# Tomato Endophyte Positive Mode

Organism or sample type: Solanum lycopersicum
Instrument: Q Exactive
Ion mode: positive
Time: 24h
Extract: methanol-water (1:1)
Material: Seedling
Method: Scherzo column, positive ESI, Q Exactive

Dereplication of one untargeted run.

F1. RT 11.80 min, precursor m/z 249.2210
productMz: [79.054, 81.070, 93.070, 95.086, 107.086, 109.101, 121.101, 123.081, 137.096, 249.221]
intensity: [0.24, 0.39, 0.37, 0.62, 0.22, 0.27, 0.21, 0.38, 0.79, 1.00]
assignment: ["C6H7+", "C6H9+", "C7H9+", "C7H11+", "C8H11+", "C8H13+", "C9H13+", "C8H11O+", "C9H13O+", "precursor"]
Annotation?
Ion formula C17H29O+; adduct and structure open. Confidence 0.99.

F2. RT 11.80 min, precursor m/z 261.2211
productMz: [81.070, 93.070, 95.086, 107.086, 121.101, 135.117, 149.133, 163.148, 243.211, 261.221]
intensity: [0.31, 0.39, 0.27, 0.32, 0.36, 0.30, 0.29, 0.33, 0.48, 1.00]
assignment: ["C6H9+", "C7H9+", "C7H11+", "C8H11+", "C9H13+", "C10H15+", "C11H17+", "C12H19+ (loss of C6H10O)", "C18H27+ (loss of H2O)", "precursor"]
Which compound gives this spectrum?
Ion formula C18H29O+; adduct and structure open. Confidence 1.00.

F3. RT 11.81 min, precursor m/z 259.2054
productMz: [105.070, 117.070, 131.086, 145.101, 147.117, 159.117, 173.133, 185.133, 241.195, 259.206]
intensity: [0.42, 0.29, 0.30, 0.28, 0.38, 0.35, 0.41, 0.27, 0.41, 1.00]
assignment: ["C8H9+", "C9H9+", "C10H11+", "C11H13+", "C11H15+", "C12H15+", "C13H17+ (loss of C5H10O)", "C14H17+ (loss of C4H10O)", "C18H25+ (loss of H2O)", "precursor"]
Which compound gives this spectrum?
Ion formula C18H27O+; adduct and structure open. Confidence 1.00.

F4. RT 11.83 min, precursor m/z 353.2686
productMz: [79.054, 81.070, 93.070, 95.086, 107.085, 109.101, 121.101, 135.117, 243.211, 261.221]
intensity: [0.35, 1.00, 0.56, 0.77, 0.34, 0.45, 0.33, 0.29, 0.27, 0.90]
assignment: ["C6H7+", "C6H9+", "C7H9+", "C7H11+", "C8H11+", "C8H13+", "C9H13+", "C10H15+", "C18H27+", "C18H29O+ (loss of C3H8O3)"]
Which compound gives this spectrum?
Lipid MG 18:3 (C21H36O4, [M+H]+); chains and positions are not fixed. Confidence 0.92.

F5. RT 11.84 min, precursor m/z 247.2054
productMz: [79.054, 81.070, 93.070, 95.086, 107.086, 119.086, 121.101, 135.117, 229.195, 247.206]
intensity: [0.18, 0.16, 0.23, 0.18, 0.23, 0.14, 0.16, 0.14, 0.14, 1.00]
assignment: ["C6H7+", "C6H9+", "C7H9+", "C7H11+", "C8H11+", "C9H11+", "C9H13+", "C10H15+", "C17H25+ (loss of H2O)", "precursor"]
What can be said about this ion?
Ion formula C17H27O+; adduct and structure open. Confidence 1.00.

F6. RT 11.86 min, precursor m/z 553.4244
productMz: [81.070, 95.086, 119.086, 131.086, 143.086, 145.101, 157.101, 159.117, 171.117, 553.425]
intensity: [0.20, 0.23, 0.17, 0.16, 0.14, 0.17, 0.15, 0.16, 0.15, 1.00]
assignment: ["C6H9+", "C7H11+", "C9H11+", "C10H11+", "C11H11+", "C11H13+", "C12H13+", "C12H15+", "C13H15+", "precursor"]
Annotation?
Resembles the [M+H]+ spectrum of Panaxatriol (CC1(C)CCCC(C)(C2CCC3(C)C2C(O)CC2C4(C)CCC(O)C(C)(C)C4C(O)CC23C)O1, m/z 477.3938); the precursor differs by +C6H4. So [M+H]+ of C36H56O4. The link is tentative.

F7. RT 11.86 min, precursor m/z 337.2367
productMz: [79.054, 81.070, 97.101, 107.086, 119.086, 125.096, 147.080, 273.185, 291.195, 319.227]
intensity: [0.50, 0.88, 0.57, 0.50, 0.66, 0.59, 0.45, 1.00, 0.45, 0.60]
assignment: ["C6H7+", "C6H9+", "C7H13+", "C8H11+", "C9H11+", "C8H13O+", null, null, null, "C20H31O3+ (loss of H2O)"]
Identity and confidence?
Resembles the [M+H-H2O]+ spectrum of FA 18:3;O2 (m/z 293.2111); the precursor differs by +C2H4O. Ion formula C20H33O4+. The formula is firmer than the structure.

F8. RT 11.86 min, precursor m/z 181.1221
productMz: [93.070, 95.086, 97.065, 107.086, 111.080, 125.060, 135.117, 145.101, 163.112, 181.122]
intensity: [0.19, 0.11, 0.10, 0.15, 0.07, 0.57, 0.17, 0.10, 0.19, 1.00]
assignment: ["C7H9+ (loss of C4H8O2)", "C7H11+ (loss of C4H6O2)", "C6H9O+ (loss of C5H8O)", "C8H11+ (loss of C3H6O2)", "C7H11O+ (loss of C4H6O)", "C7H9O2+ (loss of C4H8)", "C10H15+ (loss of CH2O2)", "C11H13+ (loss of 2 H2O)", "C11H15O+ (loss of H2O)", "precursor"]
Identity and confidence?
Likely formula C11H16O2 ([M+H]+, ion C11H17O2+). Confidence 0.95.

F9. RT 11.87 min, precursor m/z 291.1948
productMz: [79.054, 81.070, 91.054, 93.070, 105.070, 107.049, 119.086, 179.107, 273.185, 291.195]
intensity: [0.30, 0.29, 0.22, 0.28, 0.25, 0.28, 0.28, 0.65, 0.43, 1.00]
assignment: ["C6H7+", "C6H9+", "C7H7+", "C7H9+", "C8H9+", "C7H7O+", "C9H11+", "C11H15O2+", "C18H25O2+ (loss of H2O)", "precursor"]
What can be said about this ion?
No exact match. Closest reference: FA 18:4+1O, CCC=CCC1C(=O)C=CC1CCCCCCCC(=O)O ([M+H-H2O]+ 275.2006), shifted by +15.9949 (+O). Ion formula C18H27O3+. The formula is firmer than the structure. Possibly an in-source product of F7.

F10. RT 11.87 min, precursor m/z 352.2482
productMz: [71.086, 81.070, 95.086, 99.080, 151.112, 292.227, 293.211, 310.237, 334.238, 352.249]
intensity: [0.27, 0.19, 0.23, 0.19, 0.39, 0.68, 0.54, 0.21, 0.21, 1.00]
assignment: ["C5H11+", "C6H9+", "C7H11+", "C6H11O+", "C10H15O+", "C18H30NO2+ (loss of C2H4O2)", "C18H29O3+ (loss of C2H5NO)", "C18H32NO3+ (loss of C2H2O)", "C20H32NO3+ (loss of H2O)", "precursor"]
Annotation?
Ion formula C20H34NO4+; adduct and structure open. Confidence 0.99.

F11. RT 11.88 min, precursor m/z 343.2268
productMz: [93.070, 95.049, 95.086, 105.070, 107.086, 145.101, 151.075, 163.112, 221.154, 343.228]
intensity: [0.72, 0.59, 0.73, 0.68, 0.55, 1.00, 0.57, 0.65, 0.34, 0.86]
assignment: ["C7H9+", "C6H7O+", "C7H11+", "C8H9+", "C8H11+", "C11H13+", "C9H11O2+", "C11H15O+", "C14H21O2+", "precursor"]
Best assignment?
Ion formula C22H31O3+; adduct and structure open. Confidence 1.00.

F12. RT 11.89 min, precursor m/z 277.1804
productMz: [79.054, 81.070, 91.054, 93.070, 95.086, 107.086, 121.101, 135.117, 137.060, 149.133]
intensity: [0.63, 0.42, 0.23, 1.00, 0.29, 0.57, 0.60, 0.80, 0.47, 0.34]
assignment: ["C6H7+", "C6H9+", "C7H7+", "C7H9+", "C7H11+", "C8H11+", "C9H13+", "C10H15+", "C8H9O2+", "C11H17+"]
Which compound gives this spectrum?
Ion formula probably C17H25O3+. Confidence 0.79.

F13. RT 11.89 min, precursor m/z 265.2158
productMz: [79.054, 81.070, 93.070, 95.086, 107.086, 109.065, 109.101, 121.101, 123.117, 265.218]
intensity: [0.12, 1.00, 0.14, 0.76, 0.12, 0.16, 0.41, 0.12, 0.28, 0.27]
assignment: ["C6H7+", "C6H9+", "C7H9+", "C7H11+", "C8H11+", "C7H9O+", "C8H13+", "C9H13+", "C9H15+", "precursor"]
What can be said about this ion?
Ion formula C17H29O2+; adduct and structure open. Confidence 1.00.

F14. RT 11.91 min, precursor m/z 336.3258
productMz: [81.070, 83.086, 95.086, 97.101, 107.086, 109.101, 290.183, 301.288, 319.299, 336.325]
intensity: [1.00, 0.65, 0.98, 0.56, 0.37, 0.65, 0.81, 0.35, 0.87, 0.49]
assignment: ["C6H9+", "C6H11+", "C7H11+", "C7H13+", "C8H11+", "C8H13+", null, "C22H37+ (loss of H2O + NH3)", "C22H39O+ (loss of NH3)", "precursor"]
Annotation?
Likely formula C22H41NO ([M+H]+, ion C22H42NO+). Confidence 0.91.

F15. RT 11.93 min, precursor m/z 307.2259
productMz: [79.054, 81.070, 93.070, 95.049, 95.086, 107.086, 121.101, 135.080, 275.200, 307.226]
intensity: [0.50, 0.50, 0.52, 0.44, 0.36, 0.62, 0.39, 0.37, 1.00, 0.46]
assignment: ["C6H7+", "C6H9+", "C7H9+", "C6H7O+", "C7H11+", "C8H11+", "C9H13+", "C9H11O+", "C18H27O2+ (loss of CH4O)", "precursor"]
Which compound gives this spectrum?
Ion formula C19H31O3+; adduct and structure open. Confidence 1.00.

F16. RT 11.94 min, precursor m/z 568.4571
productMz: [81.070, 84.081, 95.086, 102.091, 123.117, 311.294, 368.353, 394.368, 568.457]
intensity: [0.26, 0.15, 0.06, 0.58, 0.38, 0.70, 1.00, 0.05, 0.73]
assignment: ["C6H9+", "C5H10N+", "C7H11+", "C5H12NO+", "C9H15+", "C20H39O2+", "C23H46NO2+", "C25H48NO2+", "precursor"]
Best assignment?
Ion formula C33H62NO6+; adduct and structure open. Confidence 0.99.

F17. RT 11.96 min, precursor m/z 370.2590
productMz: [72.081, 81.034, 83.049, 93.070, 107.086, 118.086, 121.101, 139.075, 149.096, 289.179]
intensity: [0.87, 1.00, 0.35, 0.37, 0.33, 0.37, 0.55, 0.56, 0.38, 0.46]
assignment: [null, "C5H5O+", "C5H7O+", "C7H9+", "C8H11+", null, "C9H13+", "C8H11O2+", "C10H13O+", "C18H25O3+ (loss of C2H11NO2)"]
Annotation?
Ion formula probably C20H36NO5+. Confidence 0.69.

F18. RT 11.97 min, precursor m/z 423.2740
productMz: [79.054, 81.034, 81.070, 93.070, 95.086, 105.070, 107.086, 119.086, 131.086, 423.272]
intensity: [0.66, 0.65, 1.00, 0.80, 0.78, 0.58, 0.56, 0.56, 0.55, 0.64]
assignment: ["C6H7+", "C5H5O+", "C6H9+", "C7H9+", "C7H11+", "C8H9+", "C8H11+", "C9H11+", "C10H11+", "precursor"]
Which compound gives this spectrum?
Ion formula C24H39O6+; adduct and structure open. Confidence 0.99.

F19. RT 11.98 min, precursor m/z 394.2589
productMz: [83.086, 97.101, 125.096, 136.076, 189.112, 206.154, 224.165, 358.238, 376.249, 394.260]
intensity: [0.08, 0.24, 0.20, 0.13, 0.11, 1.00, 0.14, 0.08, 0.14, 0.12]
assignment: ["C6H11+", "C7H13+", "C8H13O+", "C8H10NO+", "C9H17O4+", "C13H20NO+", "C13H22NO2+", "C22H32NO3+ (loss of 2 H2O)", "C22H34NO4+ (loss of H2O)", "precursor"]
Best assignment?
Ion formula C22H36NO5+; adduct and structure open. Confidence 1.00.

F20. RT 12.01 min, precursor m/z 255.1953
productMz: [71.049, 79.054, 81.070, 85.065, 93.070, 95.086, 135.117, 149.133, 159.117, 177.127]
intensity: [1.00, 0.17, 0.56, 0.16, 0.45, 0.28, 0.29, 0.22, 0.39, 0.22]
assignment: ["C4H7O+", "C6H7+", "C6H9+", "C5H9O+", "C7H9+", "C7H11+", "C10H15+", "C11H17+", "C12H15+ (loss of C3H12O3)", "C12H17O+ (loss of C3H10O2)"]
Annotation?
Ion formula C15H27O3+; adduct and structure open. Confidence 0.99.

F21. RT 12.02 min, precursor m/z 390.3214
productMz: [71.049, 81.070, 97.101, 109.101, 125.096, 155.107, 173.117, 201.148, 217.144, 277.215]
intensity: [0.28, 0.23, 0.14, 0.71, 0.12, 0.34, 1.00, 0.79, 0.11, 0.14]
assignment: ["C4H7O+", "C6H9+", "C7H13+", "C8H13+", "C8H13O+", "C9H15O2+", "C9H17O3+", "C11H21O3+", "C11H21O4+", "C18H29O2+"]
Which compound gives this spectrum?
Likely formula C21H40O5 ([M+NH4]+, ion C21H44NO5+). Confidence 0.93.

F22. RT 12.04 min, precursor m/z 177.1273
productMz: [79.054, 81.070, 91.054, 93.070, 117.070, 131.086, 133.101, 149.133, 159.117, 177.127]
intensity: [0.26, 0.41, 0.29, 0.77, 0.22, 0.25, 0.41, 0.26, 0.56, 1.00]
assignment: ["C6H7+ (loss of C6H10O)", "C6H9+ (loss of C6H8O)", "C7H7+ (loss of C5H10O)", "C7H9+ (loss of C5H8O)", "C9H9+ (loss of C3H8O)", "C10H11+ (loss of C2H6O)", "C10H13+ (loss of C2H4O)", "C11H17+ (loss of CO)", "C12H15+ (loss of H2O)", "precursor"]
Annotation?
Ion formula C12H17O+; adduct and structure open. Confidence 1.00.

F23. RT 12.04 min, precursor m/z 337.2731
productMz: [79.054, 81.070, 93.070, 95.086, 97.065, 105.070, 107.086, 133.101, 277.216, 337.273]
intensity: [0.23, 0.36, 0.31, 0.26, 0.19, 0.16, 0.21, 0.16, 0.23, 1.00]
assignment: ["C6H7+", "C6H9+", "C7H9+", "C7H11+", "C6H9O+", "C8H9+", "C8H11+", "C10H13+", "C18H29O2+ (loss of C3H8O)", "precursor"]
What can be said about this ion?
Level 3: related to the [M+H]+ ion of Chaulmoogric Acid, O=C(O)CCCCCCCCCCCCC1C=CCC1, with +C3H4O (+56.0262 Da). That gives C21H36O3 ([M+H]+). The scaffold is a hypothesis.

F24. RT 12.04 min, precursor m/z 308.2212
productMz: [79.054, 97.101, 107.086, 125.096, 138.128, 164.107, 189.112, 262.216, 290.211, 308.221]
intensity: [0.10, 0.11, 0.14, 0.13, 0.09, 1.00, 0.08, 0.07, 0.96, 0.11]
assignment: ["C6H7+", "C7H13+", "C8H11+", "C8H13O+", "C9H16N+", "C10H14NO+", null, "C17H28NO+ (loss of CH2O2)", "C18H28NO2+ (loss of H2O)", "precursor"]
Identity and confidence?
Likely formula C18H29NO3 ([M+H]+, ion C18H30NO3+). Confidence 1.00.
Candidates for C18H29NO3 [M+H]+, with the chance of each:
CCCCCc1ccc(C(=O)CCCCCCCC(=O)O)[nH]1 (in silico) (0.19)
none of these (0.81)

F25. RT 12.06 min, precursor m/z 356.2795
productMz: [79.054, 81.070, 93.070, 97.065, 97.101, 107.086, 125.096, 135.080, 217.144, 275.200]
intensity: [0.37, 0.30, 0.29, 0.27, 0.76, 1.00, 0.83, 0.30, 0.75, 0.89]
assignment: ["C6H7+", "C6H9+", "C7H9+", "C6H9O+", "C7H13+", "C8H11+", "C8H13O+", "C9H11O+", "C11H21O4+", "C18H27O2+ (loss of C2H11NO2)"]
What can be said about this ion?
Ion formula C20H38NO4+; adduct and structure open. Confidence 0.91.

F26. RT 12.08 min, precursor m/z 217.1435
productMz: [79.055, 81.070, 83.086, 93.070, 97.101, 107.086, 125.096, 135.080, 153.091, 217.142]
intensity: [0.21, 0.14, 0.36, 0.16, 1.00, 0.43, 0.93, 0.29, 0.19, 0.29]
assignment: ["C6H7+", "C6H9+", "C6H11+", "C7H9+", "C7H13+", "C8H11+", "C8H13O+ (loss of C3H8O3)", "C9H11O+ (loss of C2H10O3)", "C9H13O2+ (loss of C2H8O2)", "precursor"]
Annotation?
Ion formula C11H21O4+; adduct and structure open. Confidence 1.00.

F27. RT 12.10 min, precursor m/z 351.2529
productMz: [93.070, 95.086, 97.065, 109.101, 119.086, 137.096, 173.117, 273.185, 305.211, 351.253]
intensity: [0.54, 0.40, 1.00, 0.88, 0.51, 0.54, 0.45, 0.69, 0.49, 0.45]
assignment: ["C7H9+", "C7H11+", "C6H9O+", "C8H13+", "C9H11+", "C9H13O+", "C9H17O3+", "C18H25O2+ (loss of C3H10O2)", "C19H29O3+ (loss of C2H6O)", "precursor"]
What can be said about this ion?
Ion formula C21H35O4+; adduct and structure open. Confidence 1.00.

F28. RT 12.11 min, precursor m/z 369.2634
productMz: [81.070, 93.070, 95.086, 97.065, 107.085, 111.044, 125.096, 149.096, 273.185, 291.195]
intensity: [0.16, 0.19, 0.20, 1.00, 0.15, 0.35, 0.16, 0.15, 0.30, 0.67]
assignment: ["C6H9+", "C7H9+", "C7H11+", "C6H9O+", "C8H11+", "C6H7O2+", "C8H13O+", "C10H13O+", "C18H25O2+ (loss of C3H12O3)", "C18H27O3+ (loss of C3H10O2)"]
Annotation?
Ion formula C21H37O5+; adduct and structure open. Confidence 1.00.

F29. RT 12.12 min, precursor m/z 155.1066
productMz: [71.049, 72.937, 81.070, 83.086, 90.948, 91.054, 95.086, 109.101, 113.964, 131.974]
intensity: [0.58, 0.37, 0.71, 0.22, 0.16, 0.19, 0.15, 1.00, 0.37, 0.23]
assignment: ["C4H7O+ (loss of C5H8O)", null, "C6H9+ (loss of C3H6O2)", "C6H11+ (loss of C3H4O2)", null, "C7H7+ (loss of C2H8O2)", "C7H11+ (loss of C2H4O2)", "C8H13+ (loss of CH2O2)", null, null]
Best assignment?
Likely formula C9H14O2 ([M+H]+, ion C9H15O2+). Confidence 0.92.
Candidates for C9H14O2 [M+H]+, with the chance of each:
3-ethyl-2-ethylidenepentanedial, CC=C(C=O)C(CC)CC=O (0.06)
5,5-dimethyl-3-methylideneoxepan-2-one, C=C1CC(C)(C)CCOC1=O (0.03)
3-methylidene-4-propan-2-yloxan-2-one, C=C1C(=O)OCCC1C(C)C (0.03)
none of these (0.88)

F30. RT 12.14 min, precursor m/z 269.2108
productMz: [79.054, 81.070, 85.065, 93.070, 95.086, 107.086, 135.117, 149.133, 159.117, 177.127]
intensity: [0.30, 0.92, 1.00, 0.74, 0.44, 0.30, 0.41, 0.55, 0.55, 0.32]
assignment: ["C6H7+", "C6H9+", "C5H9O+", "C7H9+", "C7H11+", "C8H11+", "C10H15+", "C11H17+", null, null]
What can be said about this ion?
Ion formula probably C16H29O3+. Confidence 0.86.

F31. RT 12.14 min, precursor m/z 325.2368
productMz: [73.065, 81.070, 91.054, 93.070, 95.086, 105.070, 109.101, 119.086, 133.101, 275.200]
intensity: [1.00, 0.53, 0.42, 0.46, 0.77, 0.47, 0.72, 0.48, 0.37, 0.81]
assignment: [null, "C6H9+", "C7H7+", "C7H9+", "C7H11+", "C8H9+", "C8H13+", "C9H11+", "C10H13+", "C18H27O2+ (loss of CH6O2)"]
Annotation?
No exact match. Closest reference: FA 18:2;O3 ([M+H-H2O]+ 311.2217), shifted by +14.0157 (+CH2). Ion formula C19H33O4+. The link is tentative.

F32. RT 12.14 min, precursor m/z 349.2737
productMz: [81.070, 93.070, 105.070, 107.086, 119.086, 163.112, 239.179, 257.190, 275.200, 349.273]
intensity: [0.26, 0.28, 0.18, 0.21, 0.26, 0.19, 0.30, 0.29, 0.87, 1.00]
assignment: ["C6H9+", "C7H9+", "C8H9+", "C8H11+", "C9H11+", "C11H15O+", null, null, "C18H27O2+ (loss of C4H10O)", "precursor"]
Annotation?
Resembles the [M+H-2H2O]+ spectrum of FA 18:2;O3 (m/z 293.2111); the precursor differs by +C4H8. That gives C22H37O3+. Suggests C4H8 more (longer chain). The scaffold is a hypothesis.

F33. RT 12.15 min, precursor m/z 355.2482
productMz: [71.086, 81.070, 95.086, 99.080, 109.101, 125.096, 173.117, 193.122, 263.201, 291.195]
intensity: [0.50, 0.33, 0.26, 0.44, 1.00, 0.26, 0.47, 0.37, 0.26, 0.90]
assignment: ["C5H11+", "C6H9+", "C7H11+", "C6H11O+", "C8H13+", "C8H13O+", "C9H17O3+", "C12H17O2+", "C17H27O2+ (loss of C3H8O3)", "C18H27O3+ (loss of C2H8O2)"]
What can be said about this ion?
Likely formula C20H34O5 ([M+H]+, ion C20H35O5+). Confidence 0.91.

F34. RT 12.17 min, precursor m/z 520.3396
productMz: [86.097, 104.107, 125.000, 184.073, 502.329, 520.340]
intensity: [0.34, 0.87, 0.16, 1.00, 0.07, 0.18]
assignment: ["C5H12N+", "C5H14NO+", "C2H6O4P+", "C5H15NO4P+", "C26H49NO6P+ (loss of H2O)", "precursor"]
Identity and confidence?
Level 3: LPC 18:2 | C26H50NO7P | [M+H]+. Double-bond position and branching are not determined.

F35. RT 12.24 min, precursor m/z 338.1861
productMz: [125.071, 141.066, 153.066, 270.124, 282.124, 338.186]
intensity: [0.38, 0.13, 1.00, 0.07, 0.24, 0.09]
assignment: ["C6H9N2O+", "C6H9N2O2+", "C7H9N2O2+", "C15H16N3O2+ (loss of C5H8)", "C16H16N3O2+ (loss of C4H8)", "precursor"]
Identity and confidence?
Likely formula C20H23N3O2 ([M+H]+, ion C20H24N3O2+). Confidence 0.79.
Candidates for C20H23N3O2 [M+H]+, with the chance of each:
Astepyrazinol A, COc1nc(C)c(=O)[nH]c1Cc1c[nH]c2c(CC=C(C)C)cccc12 (0.50)
none of these (0.50)

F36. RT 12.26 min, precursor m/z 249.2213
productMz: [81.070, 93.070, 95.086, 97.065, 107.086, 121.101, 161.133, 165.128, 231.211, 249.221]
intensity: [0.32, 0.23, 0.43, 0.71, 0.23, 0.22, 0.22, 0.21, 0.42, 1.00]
assignment: ["C6H9+", "C7H9+", "C7H11+", "C6H9O+", "C8H11+", "C9H13+", "C12H17+ (loss of C5H12O)", "C11H17O+ (loss of C6H12)", "C17H27+ (loss of H2O)", "precursor"]
Best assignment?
Ion formula C17H29O+; adduct and structure open. Confidence 0.99.

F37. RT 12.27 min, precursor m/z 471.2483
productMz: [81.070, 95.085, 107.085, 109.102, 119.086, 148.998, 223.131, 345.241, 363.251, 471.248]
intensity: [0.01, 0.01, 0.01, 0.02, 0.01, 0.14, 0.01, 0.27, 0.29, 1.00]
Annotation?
Unassigned.

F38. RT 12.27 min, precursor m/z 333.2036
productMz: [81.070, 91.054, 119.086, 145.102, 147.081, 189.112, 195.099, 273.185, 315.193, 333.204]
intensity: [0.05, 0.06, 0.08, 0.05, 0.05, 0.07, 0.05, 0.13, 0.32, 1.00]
assignment: ["C6H9+", "C7H7+", "C9H11+", "C11H13+", "C10H11O+", "C9H17O4+", "C9H16NaO3+", "C18H25O2+ (loss of H5NaO2)", "C18H28NaO3+ (loss of H2O)", "precursor"]
What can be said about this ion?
Likely formula C18H30O4 ([M+Na]+, ion C18H30NaO4+). Confidence 0.95.
